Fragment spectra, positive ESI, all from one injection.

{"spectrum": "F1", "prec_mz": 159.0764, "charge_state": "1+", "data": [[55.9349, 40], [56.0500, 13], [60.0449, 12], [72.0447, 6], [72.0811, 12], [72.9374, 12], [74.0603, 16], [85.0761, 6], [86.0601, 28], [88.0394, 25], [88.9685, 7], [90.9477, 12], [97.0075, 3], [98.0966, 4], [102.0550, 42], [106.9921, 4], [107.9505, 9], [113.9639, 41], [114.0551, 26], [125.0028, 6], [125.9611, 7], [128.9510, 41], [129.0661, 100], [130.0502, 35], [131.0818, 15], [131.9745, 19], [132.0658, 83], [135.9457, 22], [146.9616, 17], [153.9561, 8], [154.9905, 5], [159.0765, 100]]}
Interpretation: The ion is C6H11N2O3+. Confidence 0.96. RT 1.4 min.
Peak assignments: 56.0500: C3H6N+ | 60.0449: C2H6NO+ | 72.0447: C3H6NO+ | 72.0811: C4H10N+ | 74.0603: C3H8NO+ | 85.0761: C4H9N2+ | 86.0601: C4H8NO+ | 88.0394: C3H6NO2+ | 102.0550: C4H8NO2+ | 114.0551: C5H8NO2+ | 129.0661: C5H9N2O2+ | 130.0502: C5H8NO3+ | 131.0818: C5H11N2O2+ | 132.0658: C5H10NO3+ | 159.0765: precursor

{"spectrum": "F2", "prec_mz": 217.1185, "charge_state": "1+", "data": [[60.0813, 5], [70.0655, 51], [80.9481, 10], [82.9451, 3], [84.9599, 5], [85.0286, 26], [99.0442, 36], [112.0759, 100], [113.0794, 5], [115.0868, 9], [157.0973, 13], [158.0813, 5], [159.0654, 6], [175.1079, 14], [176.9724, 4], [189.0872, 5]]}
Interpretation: C9H16N2O4, [M+H]+: 2,5-Bis(acetylamino)pentanoic acid or an isomer (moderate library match). CC(=O)NCCCC(NC(C)=O)C(=O)O. Belongs to Carboxylic acids and derivatives. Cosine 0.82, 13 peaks. RT 1.1 min.
Peak assignments: 60.0813: C3H10N+ | 70.0655: C4H8N+ | 85.0286: C4H5O2+ | 112.0759: C6H10NO+ | 115.0868: C5H11N2O+ | 157.0973: C7H13N2O2+ | 158.0813: C7H12NO3+ | 159.0654: C7H11O4+ | 175.1079: C7H15N2O3+

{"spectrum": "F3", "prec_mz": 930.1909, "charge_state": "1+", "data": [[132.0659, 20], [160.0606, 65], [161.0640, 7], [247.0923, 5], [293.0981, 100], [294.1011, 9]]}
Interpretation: Not annotated. RT 1.8 min.

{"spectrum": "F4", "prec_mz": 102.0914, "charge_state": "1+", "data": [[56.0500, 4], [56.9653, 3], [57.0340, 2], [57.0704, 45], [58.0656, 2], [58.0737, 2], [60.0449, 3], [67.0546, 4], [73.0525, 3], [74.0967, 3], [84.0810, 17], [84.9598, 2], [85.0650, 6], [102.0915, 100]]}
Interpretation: The ion is C5H12NO+. Confidence 1.00. RT 2.2 min.
Peak assignments: 56.0500: C3H6N+ | 57.0340: C3H5O+ | 57.0704: C4H9+ | 58.0656: C3H8N+ | 60.0449: C2H6NO+ | 67.0546: C5H7+ | 74.0967: C4H12N+ | 84.0810: C5H10N+ | 85.0650: C5H9O+ | 102.0915: precursor

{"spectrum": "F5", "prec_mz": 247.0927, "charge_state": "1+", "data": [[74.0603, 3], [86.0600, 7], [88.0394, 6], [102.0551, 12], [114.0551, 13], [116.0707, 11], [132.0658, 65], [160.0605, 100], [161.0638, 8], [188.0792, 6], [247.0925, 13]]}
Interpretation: The ion is C9H15N2O6+. Likely class: Carboxylic acids and derivatives. Confidence 1.00. RT 1.5 min.
Peak assignments: 86.0600: C4H8NO+ | 88.0394: C3H6NO2+ | 102.0551: C4H8NO2+ | 114.0551: C5H8NO2+ | 116.0707: C5H10NO2+ | 132.0658: C5H10NO3+ | 160.0605: C6H10NO4+ | 247.0925: precursor
Possible structures (probability): O=C(O)CN(CO)CCN(CC(=O)O)CC(=O)O as [M+H-H2O]+ 17% | C=[N+](CCN(CC(=O)O)CC(=O)O)CC(=O)O as [M]+ 6% | none of these 77%

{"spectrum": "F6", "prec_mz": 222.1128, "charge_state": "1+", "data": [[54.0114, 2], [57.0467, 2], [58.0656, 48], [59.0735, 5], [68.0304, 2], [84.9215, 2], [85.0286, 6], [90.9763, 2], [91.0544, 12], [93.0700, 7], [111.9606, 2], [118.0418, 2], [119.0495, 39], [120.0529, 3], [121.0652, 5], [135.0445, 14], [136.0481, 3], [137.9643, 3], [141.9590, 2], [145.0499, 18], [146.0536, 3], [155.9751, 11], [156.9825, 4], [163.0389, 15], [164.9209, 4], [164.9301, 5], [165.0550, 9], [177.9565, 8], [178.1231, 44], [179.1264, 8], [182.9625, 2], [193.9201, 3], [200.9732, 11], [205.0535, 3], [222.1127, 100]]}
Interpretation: The ion is C12H16NO3+. Confidence 1.00. RT 1.1 min.
Peak assignments: 58.0656: C3H8N+ | 85.0286: C4H5O2+ | 91.0544: C7H7+ | 93.0700: C7H9+ | 119.0495: C8H7O+ | 121.0652: C8H9O+ | 135.0445: C8H7O2+ | 163.0389: C9H7O3+ | 165.0550: C9H9O3+ | 178.1231: C11H16NO+ | 222.1127: precursor

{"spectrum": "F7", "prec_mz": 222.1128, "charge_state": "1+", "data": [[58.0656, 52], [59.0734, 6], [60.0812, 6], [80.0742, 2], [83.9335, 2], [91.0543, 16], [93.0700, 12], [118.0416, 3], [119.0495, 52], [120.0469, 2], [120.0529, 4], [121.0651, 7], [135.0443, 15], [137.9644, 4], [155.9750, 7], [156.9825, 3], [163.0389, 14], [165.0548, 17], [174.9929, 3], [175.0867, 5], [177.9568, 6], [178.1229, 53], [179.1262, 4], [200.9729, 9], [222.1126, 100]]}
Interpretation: The ion is C12H16NO3+. Confidence 1.00. RT 1.7 min.
Peak assignments: 58.0656: C3H8N+ | 60.0812: C3H10N+ | 91.0543: C7H7+ | 93.0700: C7H9+ | 119.0495: C8H7O+ | 121.0651: C8H9O+ | 135.0443: C8H7O2+ | 163.0389: C9H7O3+ | 165.0548: C9H9O3+ | 178.1229: C11H16NO+ | 222.1126: precursor

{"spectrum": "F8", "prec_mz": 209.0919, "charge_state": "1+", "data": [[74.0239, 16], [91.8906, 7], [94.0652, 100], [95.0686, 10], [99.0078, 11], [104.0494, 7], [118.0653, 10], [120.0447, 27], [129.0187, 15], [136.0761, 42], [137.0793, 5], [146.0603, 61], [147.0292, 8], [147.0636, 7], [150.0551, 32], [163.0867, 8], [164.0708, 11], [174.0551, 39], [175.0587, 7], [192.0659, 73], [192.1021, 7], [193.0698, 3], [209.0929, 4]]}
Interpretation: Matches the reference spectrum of Kynurenine. Formula C10H12N2O3, ion [M+H]+, structure O=C(O)C(N)CC(=O)c1ccccc1N. Compound class: Organic oxygen compounds / Organooxygen compounds. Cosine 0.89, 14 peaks. RT 1.5 min.
Peak assignments: 74.0239: C2H4NO2+ | 94.0652: C6H8N+ | 99.0078: C4H3O3+ | 104.0494: C7H6N+ | 118.0653: C8H8N+ | 120.0447: C7H6NO+ | 136.0761: C8H10NO+ | 146.0603: C9H8NO+ | 150.0551: C8H8NO2+ | 163.0867: C9H11N2O+ | 164.0708: C9H10NO2+ | 174.0551: C10H8NO2+ | 192.0659: C10H10NO3+ | 209.0929: precursor

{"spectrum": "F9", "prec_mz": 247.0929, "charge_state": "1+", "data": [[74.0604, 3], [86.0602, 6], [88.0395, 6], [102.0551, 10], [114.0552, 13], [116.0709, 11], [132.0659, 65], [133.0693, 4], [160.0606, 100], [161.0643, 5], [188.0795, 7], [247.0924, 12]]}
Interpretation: The ion is C9H15N2O6+. Likely class: Carboxylic acids and derivatives. Confidence 1.00. RT 2.1 min.
Peak assignments: 86.0602: C4H8NO+ | 88.0395: C3H6NO2+ | 102.0551: C4H8NO2+ | 114.0552: C5H8NO2+ | 116.0709: C5H10NO2+ | 132.0659: C5H10NO3+ | 160.0606: C6H10NO4+ | 247.0924: precursor
Possible structures (probability): O=C(O)CN(CO)CCN(CC(=O)O)CC(=O)O as [M+H-H2O]+ 17% | C=[N+](CCN(CC(=O)O)CC(=O)O)CC(=O)O as [M]+ 6% | none of these 77%

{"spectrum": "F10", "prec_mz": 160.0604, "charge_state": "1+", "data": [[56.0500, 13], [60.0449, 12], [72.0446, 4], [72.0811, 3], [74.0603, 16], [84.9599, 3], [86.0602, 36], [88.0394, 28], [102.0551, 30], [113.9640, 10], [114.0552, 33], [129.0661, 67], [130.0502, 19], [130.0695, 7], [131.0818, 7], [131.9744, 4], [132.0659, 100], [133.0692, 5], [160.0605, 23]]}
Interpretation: The ion is C6H10NO4+. May be an in-source fragment. Confidence 0.98. RT 1.6 min.
Peak assignments: 56.0500: C3H6N+ | 60.0449: C2H6NO+ | 72.0446: C3H6NO+ | 74.0603: C3H8NO+ | 86.0602: C4H8NO+ | 88.0394: C3H6NO2+ | 102.0551: C4H8NO2+ | 114.0552: C5H8NO2+ | 130.0502: C5H8NO3+ | 132.0659: C5H10NO3+ | 160.0605: precursor

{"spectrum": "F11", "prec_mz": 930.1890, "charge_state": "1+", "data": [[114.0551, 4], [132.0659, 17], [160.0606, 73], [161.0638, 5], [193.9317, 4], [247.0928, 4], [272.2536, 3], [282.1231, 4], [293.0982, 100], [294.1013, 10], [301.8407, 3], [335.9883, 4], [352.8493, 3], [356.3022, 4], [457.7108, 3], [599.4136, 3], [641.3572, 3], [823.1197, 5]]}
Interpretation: Unassigned. RT 2.1 min.

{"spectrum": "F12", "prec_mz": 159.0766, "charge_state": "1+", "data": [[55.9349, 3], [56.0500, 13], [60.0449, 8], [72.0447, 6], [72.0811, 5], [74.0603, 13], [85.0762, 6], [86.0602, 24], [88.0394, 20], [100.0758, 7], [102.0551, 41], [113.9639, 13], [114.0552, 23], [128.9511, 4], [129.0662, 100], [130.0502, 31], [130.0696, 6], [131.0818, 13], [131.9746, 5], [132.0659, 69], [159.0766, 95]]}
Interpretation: The ion is C6H11N2O3+. Confidence 0.96. RT 1.9 min.
Peak assignments: 56.0500: C3H6N+ | 60.0449: C2H6NO+ | 72.0447: C3H6NO+ | 72.0811: C4H10N+ | 74.0603: C3H8NO+ | 85.0762: C4H9N2+ | 86.0602: C4H8NO+ | 88.0394: C3H6NO2+ | 100.0758: C5H10NO+ | 102.0551: C4H8NO2+ | 114.0552: C5H8NO2+ | 129.0662: C5H9N2O2+ | 130.0502: C5H8NO3+ | 131.0818: C5H11N2O2+ | 132.0659: C5H10NO3+ | 159.0766: precursor

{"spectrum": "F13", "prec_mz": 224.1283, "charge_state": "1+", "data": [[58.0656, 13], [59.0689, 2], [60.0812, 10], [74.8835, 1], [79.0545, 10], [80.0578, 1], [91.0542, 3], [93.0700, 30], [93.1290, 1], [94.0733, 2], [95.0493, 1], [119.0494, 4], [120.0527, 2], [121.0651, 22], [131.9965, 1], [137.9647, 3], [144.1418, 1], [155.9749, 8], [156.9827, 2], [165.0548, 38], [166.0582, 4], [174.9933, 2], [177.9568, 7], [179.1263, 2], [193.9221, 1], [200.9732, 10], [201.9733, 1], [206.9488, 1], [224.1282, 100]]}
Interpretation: The ion is C12H18NO3+. Confidence 1.00. RT 2.2 min.
Peak assignments: 58.0656: C3H8N+ | 60.0812: C3H10N+ | 79.0545: C6H7+ | 91.0542: C7H7+ | 93.0700: C7H9+ | 119.0494: C8H7O+ | 121.0651: C8H9O+ | 165.0548: C9H9O3+ | 224.1282: precursor

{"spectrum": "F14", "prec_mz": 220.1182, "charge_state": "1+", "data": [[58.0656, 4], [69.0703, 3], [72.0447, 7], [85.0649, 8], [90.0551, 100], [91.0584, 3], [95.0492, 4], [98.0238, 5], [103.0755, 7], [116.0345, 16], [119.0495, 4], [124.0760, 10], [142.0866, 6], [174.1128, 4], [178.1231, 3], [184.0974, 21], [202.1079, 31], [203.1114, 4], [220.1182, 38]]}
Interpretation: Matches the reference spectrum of pantothenic acid. Formula C9H17NO5, ion [M+H]+, structure CC(C)(CO)C(O)C(=O)NCCC(=O)O. Class: Organic oxygen compounds / Organooxygen compounds. RT 1.9 min.
Peak assignments: 69.0703: C5H9+ | 72.0447: C3H6NO+ | 85.0649: C5H9O+ | 90.0551: C3H8NO2+ | 95.0492: C6H7O+ | 98.0238: C4H4NO2+ | 103.0755: C5H11O2+ | 116.0345: C4H6NO3+ | 124.0760: C7H10NO+ | 142.0866: C7H12NO2+ | 174.1128: C8H16NO3+ | 184.0974: C9H14NO3+ | 202.1079: C9H16NO4+ | 220.1182: precursor

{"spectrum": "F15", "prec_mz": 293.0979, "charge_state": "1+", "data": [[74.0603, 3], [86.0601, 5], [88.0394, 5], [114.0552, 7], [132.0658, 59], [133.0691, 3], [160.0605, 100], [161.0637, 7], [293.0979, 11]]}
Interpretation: [M+H]+ of EDTA (C10H16N2O8); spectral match. O=C(O)CN(CCN(CC(=O)O)CC(=O)O)CC(=O)O Regioisomers cannot be ruled out by MS2. Belongs to Organic acids and derivatives > Carboxylic acids and derivatives. RT 1.5 min.
Peak assignments: 74.0603: C3H8NO+ | 86.0601: C4H8NO+ | 88.0394: C3H6NO2+ | 114.0552: C5H8NO2+ | 132.0658: C5H10NO3+ | 160.0605: C6H10NO4+ | 293.0979: precursor

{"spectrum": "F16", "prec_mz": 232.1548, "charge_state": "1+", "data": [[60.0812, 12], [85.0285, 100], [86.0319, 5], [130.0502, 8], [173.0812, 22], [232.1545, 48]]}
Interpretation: The ion is C11H22NO4+. Likely class: Fatty Acyls. Confidence 1.00. RT 2.0 min.
Peak assignments: 60.0812: C3H10N+ | 85.0285: C4H5O2+ | 130.0502: C5H8NO3+ | 173.0812: C8H13O4+ | 232.1545: precursor

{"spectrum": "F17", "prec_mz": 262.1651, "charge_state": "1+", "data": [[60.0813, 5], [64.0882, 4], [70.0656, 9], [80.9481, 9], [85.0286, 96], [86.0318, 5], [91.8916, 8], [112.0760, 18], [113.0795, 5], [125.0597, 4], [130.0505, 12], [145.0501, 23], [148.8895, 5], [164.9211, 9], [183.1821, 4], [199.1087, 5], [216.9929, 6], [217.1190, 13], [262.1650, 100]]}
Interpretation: CAR 5:0;O, C12H23NO5, [M+H]+; acylcarnitine by its class-specific fragments. Only the carbons, unsaturation and extra oxygens of the chain are known. RT 1.1 min.
Peak assignments: 60.0813: C3H10N+ | 70.0656: C4H8N+ | 85.0286: C4H5O2+ | 112.0760: C6H10NO+ | 125.0597: C7H9O2+ | 130.0505: C5H8NO3+ | 145.0501: C6H9O4+ | 262.1650: precursor

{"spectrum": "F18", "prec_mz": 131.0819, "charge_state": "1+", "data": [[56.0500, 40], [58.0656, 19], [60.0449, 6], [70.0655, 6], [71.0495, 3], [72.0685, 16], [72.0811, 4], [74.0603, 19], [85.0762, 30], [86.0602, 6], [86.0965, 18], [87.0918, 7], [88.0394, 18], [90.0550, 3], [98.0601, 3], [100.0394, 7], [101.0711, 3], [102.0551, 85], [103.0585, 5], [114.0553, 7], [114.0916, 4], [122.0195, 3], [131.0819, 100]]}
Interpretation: Likely formula C5H10N2O2 ([M+H]+, ion C5H11N2O2+). Confidence 0.88. RT 1.9 min.
Peak assignments: 56.0500: C3H6N+ | 58.0656: C3H8N+ | 60.0449: C2H6NO+ | 70.0655: C4H8N+ | 72.0811: C4H10N+ | 74.0603: C3H8NO+ | 85.0762: C4H9N2+ | 86.0602: C4H8NO+ | 87.0918: C4H11N2+ | 88.0394: C3H6NO2+ | 100.0394: C4H6NO2+ | 102.0551: C4H8NO2+ | 114.0553: C5H8NO2+ | 131.0819: precursor
Possible structures for C5H10N2O2 [M+H]+ (probability): 2-imidazolidin-1-ylacetic acid, O=C(O)CN1CCNC1 26% | none of these 74%

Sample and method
Sample origin: Rattus norvegicus
Acquired on: Q Exactive
Sex: female
Project: Nicotine Feeding Response Metabolomics
